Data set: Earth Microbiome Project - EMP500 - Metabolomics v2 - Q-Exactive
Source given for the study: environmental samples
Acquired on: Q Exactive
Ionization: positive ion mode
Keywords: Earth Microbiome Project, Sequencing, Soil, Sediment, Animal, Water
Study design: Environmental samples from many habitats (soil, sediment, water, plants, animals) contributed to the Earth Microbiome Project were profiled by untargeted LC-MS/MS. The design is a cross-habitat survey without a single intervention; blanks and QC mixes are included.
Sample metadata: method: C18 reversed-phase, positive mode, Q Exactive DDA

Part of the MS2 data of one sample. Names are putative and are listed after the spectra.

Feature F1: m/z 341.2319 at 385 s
medium: 55.0547 [C4H7+] / 67.0546 [C5H7+] / 69.0702 [C5H9+] / 81.0700 [C6H9+] / 93.0699 [C7H9+] / 95.0855 [C7H11+] / 107.0855 [C8H11+] / 109.1012 [C8H13+] / 137.0960 [C9H13O+] / 153.1274 [C10H17O+ (C9H16O4 lost)] / 179.1065 [C11H15O2+ (C8H18O3 lost)] / 199.0963 [C10H15O4+ (C9H18O lost)] / 245.1900 [C17H25O+ (C2H8O4 lost)] / 273.1846 [C18H25O2+ (CH8O3 lost)] / 291.1952 [C18H27O3+ (CH6O2 lost)] / 309.2059 [C18H29O4+ (CH4O lost)] / 323.2223 [C19H31O4+ (H2O lost)] | strong: 83.0857 [C6H11+] / 111.0804 [C7H11O+] / 139.0753 [C8H11O2+] / 157.0860 [C8H13O3+ (C11H20O2 lost)] / 189.1121 [C9H17O4+ (C10H16O lost)]
Feature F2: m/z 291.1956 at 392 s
medium: 55.0183 / 55.0547 [C4H7+] / 57.0703 [C4H9+] / 67.0546 [C5H7+] / 79.0544 [C6H7+] / 81.0700 [C6H9+] / 85.0649 [C5H9O+] / 93.0699 [C7H9+ (C11H18O3 lost)] / 95.0491 [C6H7O+ (C12H20O2 lost)] / 95.0855 [C7H11+ (C11H16O3 lost)] / 107.0855 [C8H11+ (C10H16O3 lost)] / 109.1012 [C8H13+ (C10H14O3 lost)] / 119.0855 [C9H11+ (C9H16O3 lost)] / 125.0960 [C8H13O+ (C10H14O2 lost)] / 133.1010 / 139.0752 [C8H11O2+ (C10H16O lost)] / 151.1117 [C10H15O+ (C8H12O2 lost)] / 161.0960 [C11H13O+ (C7H14O2 lost)] / 179.1065 [C11H15O2+ (C7H12O lost)] / 273.1847 | strong: 245.1899 [C17H25O+ (CH2O2 lost)] / 291.1955 [C18H27O3+ (precursor)]
Feature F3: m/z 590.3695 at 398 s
weak: 97.0649 [C6H9O+] / 145.1017 [C11H13+] / 151.0756 [C9H11O2+] / 161.0959 [C11H13O+] | medium: 59.0496 [C3H7O+] / 69.0703 [C5H9+] / 81.0701 [C6H9+] / 83.0495 [C5H7O+] / 85.0285 [C4H5O2+] / 93.0700 [C7H9+] / 95.0856 [C7H11+] / 105.0698 [C8H9+] / 107.0856 [C8H11+] / 109.1013 [C8H13+] / 119.0855 [C9H11+] / 121.1011 / 123.0804 [C8H11O+] / 123.1167 [C9H15+] / 133.1013 / 136.0617 / 203.1072 [C13H15O2+] | strong: 135.1168
Feature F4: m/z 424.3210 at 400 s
weak: 55.0548 / 57.0704 / 81.0701 / 83.0856 [C6H11+] / 95.0854 / 107.0856 / 109.1011 / 120.0808 [C8H10N+] / 126.0914 / 132.0810 / 133.0885 / 226.1227 [C15H16NO+ (C13H26O lost)] / 227.1307 / 266.1545 [C18H20NO+ (C10H22O lost)] / 280.1703 / 281.1775 / 282.1852 [C19H24NO+ (C9H18O lost)] | medium: 69.0702 [C5H9+] / 108.0808 [C7H10N+] / 380.2947 [C26H38NO+ (C2H4O lost)] | strong: 406.3105 [C28H40NO+ (H2O lost)] / 424.3209 [C28H42NO2+ (precursor)]
Feature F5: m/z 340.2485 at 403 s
medium: 57.0341 [C3H5O+] / 57.0704 [C4H9+] / 67.0546 [C5H7+] / 84.0890 / 93.0698 [C7H9+] / 96.0889 / 97.1013 [C7H13+] / 109.1013 [C8H13+] / 121.1011 / 135.1166 / 175.1118 [C12H15O+ (C7H19NO3 lost)] / 193.1220 [C12H17O2+ (C7H17NO2 lost)] / 245.1898 [C17H25O+ (C2H9NO3 lost)] / 273.1849 [C18H25O2+ (CH9NO2 lost)] | strong: 55.0547 [C4H7+] / 69.0702 [C5H9+] / 71.0858 [C5H11+] / 81.0700 [C6H9+] / 83.0857 [C6H11+] / 95.0856 [C7H11+] / 99.0805 [C6H11O+] / 291.1958 [C18H27O3+ (CH7NO lost)]
Feature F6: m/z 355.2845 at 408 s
medium: 55.0548 / 57.0705 / 67.0546 / 71.0859 / 93.0698 [C7H9+] / 97.1012 [C7H13+] / 107.0858 [C8H11+] / 119.0854 [C9H11+] / 121.1012 / 123.1166 [C9H15+] / 133.1009 / 135.1168 / 147.1167 [C11H15+] / 161.1325 [C12H17+ (C9H22O4 lost)] / 245.2256 [C18H29+ (C3H10O4 lost)] / 263.2372 [C18H31O+ (C3H8O3 lost)] | strong: 69.0702 / 81.0701 [C6H9+] / 83.0857 [C6H11+] / 95.0856 [C7H11+] / 109.1012 [C8H13+] / 355.2886
Feature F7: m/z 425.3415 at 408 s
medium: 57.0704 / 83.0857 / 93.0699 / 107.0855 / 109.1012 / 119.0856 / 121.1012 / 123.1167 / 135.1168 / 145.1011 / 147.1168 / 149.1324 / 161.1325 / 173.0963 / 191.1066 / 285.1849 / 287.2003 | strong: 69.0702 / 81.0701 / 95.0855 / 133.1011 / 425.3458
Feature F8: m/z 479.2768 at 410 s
weak: 57.0704 [C4H9+] / 69.0702 [C5H9+] / 83.0857 [C6H11+] / 95.0855 [C7H11+] / 107.0855 [C8H11+] / 109.1014 [C8H13+] / 127.0389 [C6H7O3+] / 135.1168 / 169.0495 [C8H9O4+] / 215.0550 / 274.0807 [C13H15NaO5+•] / 288.0961 [C14H17NaO5+•] / 342.1438 [C18H23NaO5+•] / 343.1511 [C18H24NaO5+ (C10H16 lost)] / 395.1830 [C22H28NaO5+ (C6H12 lost)] / 410.2073 [C23H31NaO5+•] / 411.2137 [C23H32NaO5+ (C5H8 lost)] / 423.2140 [C24H32NaO5+ (C4H8 lost)] | medium: 287.0889 [C14H16NaO5+ (C14H24 lost)] / 299.0890 [C15H16NaO5+ (C13H24 lost)] / 341.1359 [C18H22NaO5+ (C10H18 lost)] | strong: 479.2758 [C28H40NaO5+ (precursor)]
Feature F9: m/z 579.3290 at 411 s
weak: 67.0546 [C5H7+] / 69.0702 [C5H9+] / 81.0701 [C6H9+] / 93.0699 [C7H9+] / 95.0855 [C7H11+] / 109.1009 [C8H13+] / 121.1013 / 145.1006 [C11H13+] / 159.1164 [C12H15+] / 227.0313 [C11H8NaO4+] / 285.0741 [C14H14NaO5+] / 303.0841 [C14H16NaO6+] / 423.2125 / 485.2625 / 495.3057 / 535.3386 [C32H48NaO5+ (CO2 lost)] | medium: 107.0858 [C8H11+] / 287.0887 [C14H16NaO5+] / 353.2649 / 547.3037 [C32H44NaO6+ (CH4O lost)] / 561.3166 | strong: 579.3287 [C33H48NaO7+ (precursor)]
Feature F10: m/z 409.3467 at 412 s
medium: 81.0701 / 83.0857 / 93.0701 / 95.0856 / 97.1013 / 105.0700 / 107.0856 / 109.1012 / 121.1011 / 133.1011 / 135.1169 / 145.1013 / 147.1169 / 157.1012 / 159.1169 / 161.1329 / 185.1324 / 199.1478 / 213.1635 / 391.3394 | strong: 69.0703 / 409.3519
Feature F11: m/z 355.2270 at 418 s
weak: 135.1167 / 149.1324 [C11H17+] / 177.1637 [C13H21+ (C10H10O3 lost)] / 185.0962 [C13H13O+ (C10H18O2 lost)] / 225.1275 [C16H17O+ (C7H14O2 lost)] / 239.1432 [C17H19O+ (C6H12O2 lost)] | medium: 69.0702 [C5H9+] / 81.0701 [C6H9+] / 95.0855 [C7H11+] / 107.0855 [C8H11+] / 109.1012 [C8H13+] / 121.1012 / 123.1168 [C9H15+] / 171.0803 [C12H11O+ (C11H20O2 lost)] / 197.0957 [C14H13O+ (C9H18O2 lost)] / 211.1116 [C15H15O+ (C8H16O2 lost)] / 215.0704 [C13H11O3+ (C10H20 lost)] / 309.2211 [C22H29O+ (CH2O2 lost)] / 337.2161 [C23H29O2+ (H2O lost)] | strong: 157.0648 [C11H9O+ (C12H22O2 lost)] / 295.2054 [C21H27O+ (C2H4O2 lost)] / 355.2266 [C23H31O3+ (precursor)]
Feature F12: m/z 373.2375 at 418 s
medium: 67.0547 [C5H7+] / 69.0703 [C5H9+] / 93.0699 [C7H9+] / 105.0701 [C8H9+] / 107.0854 [C8H11+] / 119.0856 [C9H11+] / 121.1011 / 123.1168 [C9H15+] / 133.1011 / 135.1169 / 137.1326 [C10H17+] / 147.1169 [C11H15+] / 149.1326 [C11H17+] / 163.0388 / 177.1639 / 203.1797 / 337.2160 [C23H29O2+ (2 H2O lost)] | strong: 81.0700 [C6H9+] / 95.0856 [C7H11+] / 109.1012 [C8H13+] / 355.2267 [C23H31O3+ (H2O lost)] / 373.2364 [C23H33O4+ (precursor)]
Feature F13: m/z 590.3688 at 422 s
weak: 81.0702 [C6H9+] / 119.0858 [C9H11+] / 149.1329 [C11H17+] / 163.0751 [C10H11O2+] / 335.1859 [C19H27O5+] / 405.2280 [C23H33O6+ (C10H19NO2 lost)] | medium: 69.0702 [C5H9+] / 71.0495 [C4H7O+] / 83.0494 [C5H7O+] / 85.0286 [C4H5O2+] / 93.0699 [C7H9+] / 95.0855 [C7H11+] / 107.0855 [C8H11+] / 109.1012 [C8H13+] / 121.1012 / 123.1168 [C9H15+] / 133.1012 / 153.1276 [C10H17O+] / 177.1272 [C12H17O+] / 181.0862 [C10H13O3+] / 219.1382 [C14H19O2+] | strong: 135.1168
Feature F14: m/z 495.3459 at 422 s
medium: 81.0700 [C6H9+] / 93.0699 [C7H9+] / 95.0855 [C7H11+] / 107.0855 [C8H11+] / 119.0856 [C9H11+] / 121.1012 / 123.1168 [C9H15+] / 125.0597 [C7H9O2+] / 135.1167 / 137.1325 [C10H17+] / 147.1168 [C11H15+] / 159.1169 [C12H15+] / 163.1482 [C12H19+] / 179.1067 [C11H15O2+] / 189.1273 [C13H17O+] / 245.1537 [C16H21O2+] / 301.2164 [C20H29O2+ (C12H18O2 lost)] / 427.2841 [C27H39O4+ (C5H8 lost)] / 477.3353 [C32H45O3+ (H2O lost)] | strong: 69.0702 [C5H9+] / 149.1325 [C11H17+] / 495.3475 [C32H47O4+ (precursor)]
Feature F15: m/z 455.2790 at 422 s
medium: 93.0700 [C7H9+] / 105.0699 [C8H9+] / 119.0855 [C9H11+] / 133.1012 / 137.1324 [C10H17+] / 145.1012 [C11H13+] / 147.1165 [C11H15+] / 173.1326 [C13H17+] / 247.0956 [C14H15O4+] / 357.2065 [C22H29O4+ (C6H10O lost)] / 413.2667 / 437.3419 | strong: 69.0702 [C5H9+] / 81.0700 [C6H9+] / 95.0856 [C7H11+] / 107.0855 [C8H11+] / 109.1012 [C8H13+] / 121.1013 / 123.1167 [C9H15+] / 135.1168 / 437.2656 / 455.2797 [C28H39O5+ (precursor)]
Feature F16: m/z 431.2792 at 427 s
weak: 69.0702 / 79.0544 / 81.0701 / 93.0701 / 95.0855 / 97.1012 / 121.0649 / 121.1012 / 139.0754 / 152.0465 / 163.0753 / 167.0703 / 185.0811 / 232.1092 / 235.1328 / 247.1688 / 263.1283 / 413.2674 | medium: 431.2785 [C26H39O5+ (precursor)] | strong: 135.0440 [C8H7O2+] / 195.0652 [C10H11O4+]
Feature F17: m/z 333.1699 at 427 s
medium: 71.0859 [C5H11+] / 95.0855 [C7H11+] / 107.0856 [C8H11+] / 121.1013 / 135.0804 [C9H11O+ (C10H14O4 lost)] / 135.1168 / 161.0963 [C11H13O+ (C8H12O4 lost)] / 173.1326 [C13H17+ (C6H8O5 lost)] / 203.1430 [C14H19O+ (C5H6O4 lost)] / 229.1225 [C15H17O2+ (C4H8O3 lost)] / 231.1380 [C15H19O2+ (C4H6O3 lost)] / 245.1536 [C16H21O2+ (C3H4O3 lost)] / 255.1376 [C17H19O2+ (C2H6O3 lost)] / 259.1694 [C17H23O2+ (C2H2O3 lost)] / 271.1686 [C18H23O2+ (CH2O3 lost)] / 287.1640 [C18H23O3+ (CH2O2 lost)] / 289.1798 [C18H25O3+ (CO2 lost)] / 297.1484 [C19H21O3+ (2 H2O lost)] / 315.1591 [C19H23O4+ (H2O lost)] | strong: 273.1486 [C17H21O3+ (C2H4O2 lost)] / 291.1591 [C17H23O4+ (C2H2O lost)] / 333.1731 [C19H25O5+ (precursor)]
Feature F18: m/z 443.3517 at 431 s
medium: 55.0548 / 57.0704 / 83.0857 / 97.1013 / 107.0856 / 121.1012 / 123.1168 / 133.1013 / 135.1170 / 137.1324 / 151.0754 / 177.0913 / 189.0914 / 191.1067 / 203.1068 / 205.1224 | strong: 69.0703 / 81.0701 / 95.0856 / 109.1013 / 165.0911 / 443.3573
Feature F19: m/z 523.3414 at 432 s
weak: 57.0704 [C4H9+] / 69.0703 [C5H9+] / 79.0544 [C6H7+] / 83.0493 [C5H7O+] / 91.0543 [C7H7+] / 105.0699 [C8H9+] / 109.1013 [C8H13+] / 119.0856 [C9H11+] / 123.1168 / 137.1326 [C10H17+] / 315.1597 [C19H23O4+] / 359.2223 [C22H31O4+ (C11H16O lost)] / 389.2329 [C23H33O5+ (C10H14 lost)] / 523.3433 [C33H47O5+ (precursor)] | medium: 81.0701 [C6H9+] / 93.0700 [C7H9+] / 95.0856 [C7H11+] / 193.0497 [C10H9O4+] / 247.0968 [C14H15O4+] | strong: 107.0856 [C8H11+] / 135.1169 / 265.1072 [C14H17O5+]
Feature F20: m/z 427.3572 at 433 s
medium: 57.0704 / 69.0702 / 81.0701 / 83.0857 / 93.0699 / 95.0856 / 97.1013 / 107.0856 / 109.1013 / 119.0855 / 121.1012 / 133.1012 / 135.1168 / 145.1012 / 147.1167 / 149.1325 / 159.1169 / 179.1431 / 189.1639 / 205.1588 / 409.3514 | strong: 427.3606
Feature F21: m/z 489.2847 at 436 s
weak: 57.0704 / 81.0701 [C6H9+] / 93.0701 / 95.0492 / 95.0856 [C7H11+] / 105.0701 / 107.0855 / 109.1012 / 121.1010 / 133.1010 / 159.1171 / 219.0648 / 243.1027 / 249.1121 / 323.2227 / 401.1972 / 403.2114 [C23H31O6+ (C5H10O lost)] | medium: 69.0703 [C5H9+] / 365.1599 [C19H25O7+ (C9H16 lost)] / 471.2744 [C28H39O6+ (H2O lost)] / 489.2816 [C28H41O7+ (precursor)] | strong: 59.0497 [C3H7O+]
Feature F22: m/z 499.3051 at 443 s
weak: 55.0548 [C4H7+] / 79.0546 [C6H7+] / 107.0854 [C8H11+] / 135.1168 / 317.1744 [C19H25O4+ (C11H18O2 lost)] | medium: 57.0703 [C4H9+] / 67.0547 [C5H7+] / 69.0702 [C5H9+] / 83.0856 [C6H11+] / 93.0700 [C7H9+] / 109.1013 [C8H13+] / 111.0805 [C7H11O+] / 193.0497 [C10H9O4+] / 247.0968 [C14H15O4+] / 265.1068 [C14H17O5+] / 345.1714 / 363.1802 [C20H27O6+ (C10H16 lost)] / 425.3389 / 481.2912 | strong: 81.0701 [C6H9+] / 95.0856 [C7H11+] / 137.1324 [C10H17+]
Feature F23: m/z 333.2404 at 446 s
weak: 57.0704 [C4H9+] / 81.0701 [C6H9+] / 109.1012 [C8H13+] / 123.1165 [C9H15+] / 125.1325 [C9H17+] / 135.1167 / 145.1012 [C11H13+ (C8H21NaO3 lost)] / 147.1167 [C11H15+ (C8H19NaO3 lost)] / 163.1483 [C12H19+ (C7H15NaO3 lost)] / 173.0963 / 219.2106 [C16H27+ (C3H7NaO3 lost)] / 245.1536 | medium: 69.0702 [C5H9+] / 83.0857 [C6H11+] / 93.0699 [C7H9+] / 95.0856 [C7H11+] / 107.0856 [C8H11+] / 121.1011 / 149.1325 [C11H17+ (C8H17NaO3 lost)] / 191.1066 / 315.2318 | strong: 333.2400 [C19H34NaO3+ (precursor)]
Feature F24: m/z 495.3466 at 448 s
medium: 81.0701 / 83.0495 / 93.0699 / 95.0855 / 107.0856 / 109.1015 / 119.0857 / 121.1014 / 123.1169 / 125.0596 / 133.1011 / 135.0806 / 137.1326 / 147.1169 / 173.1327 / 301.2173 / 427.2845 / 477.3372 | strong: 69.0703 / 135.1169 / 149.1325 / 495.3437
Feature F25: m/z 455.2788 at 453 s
medium: 81.0702 [C6H9+] / 85.0287 [C4H5O2+] / 93.0699 [C7H9+] / 107.0857 [C8H11+] / 109.1012 [C8H13+] / 119.0856 [C9H11+] / 121.1012 / 123.1169 [C9H15+] / 133.1012 / 137.1325 [C10H17+] / 145.1013 [C11H13+] / 147.1167 [C11H15+] / 149.1331 [C11H17+] / 161.1324 [C12H17+] / 173.1329 [C13H17+] / 205.0864 [C12H13O3+] / 285.1844 [C19H25O2+ (C9H14O3 lost)] / 437.2674 [C28H37O4+ (H2O lost)] | strong: 69.0703 [C5H9+] / 95.0856 [C7H11+] / 135.1169 / 455.2783 [C28H39O5+ (precursor)]

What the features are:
F1 (341.2319): Composition C19H33O5+; not identified further.
F2 (291.1956): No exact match. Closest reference: FA 18:3;O ([M+H-H2O]+ 277.2162), shifted by +13.9793 (+O -H2). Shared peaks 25, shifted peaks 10. Ion formula C18H27O3+. The scaffold is a hypothesis.
F3 (590.3695): C33H52NO8+; most likely C33H48O8 as [M+NH4]+. No structure assigned.
F4 (424.3210): Composition C28H42NO2+; not identified further.
F5 (340.2485): Composition C19H34NO4+; not identified further.
F6 (355.2845): Tentative: MG 18:2 (C21H38O4, [M+H]+). Compound class: monoacylglycerol.
F7 (425.3415): No confident match or formula.
F8 (479.2768): Composition C28H40NaO5+; not identified further. Another ion of the same compound would help confirm this.
F9 (579.3290): C33H48NaO7+; most likely C33H48O7 as [M+Na]+. No structure assigned.
F10 (409.3467): No confident match or formula.
F11 (355.2270): Composition C23H31O3+; not identified further.
F12 (373.2375): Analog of Resibufogenin (CC12CCC(O)CC1CCC1C2CCC2(C)C(c3ccc(=O)oc3)CC3OC312); mass difference -12.0000, -C. 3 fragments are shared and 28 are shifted. Ion C23H33O4+, neutral C23H32O4. Treat the relationship as a lead only.
F13 (590.3688): C33H52NO8+; most likely C33H48O8 as [M+NH4]+. No structure assigned.
F14 (495.3459): Composition C32H47O4+; not identified further. Likely class: Prenol lipids.
F15 (455.2790): Tentative composition C28H39O5+. Another ion of the same compound would help confirm this.
F16 (431.2792): Tentative composition C26H39O5+.
F17 (333.1699): Composition C19H25O5+; not identified further.
F18 (443.3517): No annotation.
F19 (523.3414): Tentative composition C33H47O5+.
F20 (427.3572): Not annotated.
F21 (489.2847): Composition C28H41O7+; not identified further.
Possible structures for C28H40O7 [M+H]+ (probability): CC(=O)C1=C(O)C(CC=C(C)C)(CC=C(C)C)C(=O)C2(CC3C(CCC3(C)O)C(C)(OO)C2)C1=O, p=18%; none of these, p=82%
F22 (499.3051): Composition C30H43O6+; not identified further.
F23 (333.2404): Composition C19H34NaO3+; not identified further. Another ion of the same compound would help confirm this.
F24 (495.3466): Unassigned.
F25 (455.2788): Composition C28H39O5+; not identified further. Another ion of the same compound would help confirm this.
